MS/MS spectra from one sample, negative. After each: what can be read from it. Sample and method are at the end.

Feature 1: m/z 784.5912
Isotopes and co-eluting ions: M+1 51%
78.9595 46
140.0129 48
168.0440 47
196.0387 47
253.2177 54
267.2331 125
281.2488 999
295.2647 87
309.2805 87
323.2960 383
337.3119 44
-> Level 3: PE 18:1_21:1 | C44H84NO8P | [M-H]-. tR 1367 s. Energy setting: 30.
Annotated peaks: 78.9595 O3P-; 140.0129 C2H7NO4P-; 168.0440 C4H11NO4P-; 196.0387 C5H11NO5P-; 253.2177 C16H29O2-; 267.2331 C17H31O2-; 281.2488 C18H33O2-; 295.2647 C19H35O2-; 309.2805 C20H37O2-; 323.2960 C21H39O2-; 337.3119 C22H41O2-

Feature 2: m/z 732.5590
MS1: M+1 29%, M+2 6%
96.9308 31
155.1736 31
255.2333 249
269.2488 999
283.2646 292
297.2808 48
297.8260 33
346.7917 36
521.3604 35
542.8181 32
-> Ion C40H79NO8P-, likely [M-H]- of C40H80NO8P; structure open. Likely class: Glycerophospholipids. tR 1371 s. Energy setting: 30.
Annotated peaks: 255.2333 C16H31O2-; 269.2488 C17H33O2-; 283.2646 C18H35O2-; 297.2808 C19H37O2-

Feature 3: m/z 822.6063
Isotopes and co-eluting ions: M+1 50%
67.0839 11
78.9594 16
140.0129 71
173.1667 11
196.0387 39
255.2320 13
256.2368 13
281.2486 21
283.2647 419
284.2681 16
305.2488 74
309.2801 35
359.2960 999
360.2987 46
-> PE 18:0_24:4, C47H86NO8P, [M-H]-; phosphatidylethanolamine by its class-specific fragments. tR 1377 s. Energy setting: 30.
Annotated peaks: 140.0129 C2H7NO4P-; 283.2647 C18H35O2-; 305.2488 C20H33O2-; 359.2960 C24H39O2-

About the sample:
Organism or sample type: Homo sapiens
MS platform: Thermo Q Exactive Orbitrap
Extract: methanol/MTBE/water lipid extraction (upper MTBE phase)
Strain: MiaPaCa-2
Material: pancreatic cancer cells
This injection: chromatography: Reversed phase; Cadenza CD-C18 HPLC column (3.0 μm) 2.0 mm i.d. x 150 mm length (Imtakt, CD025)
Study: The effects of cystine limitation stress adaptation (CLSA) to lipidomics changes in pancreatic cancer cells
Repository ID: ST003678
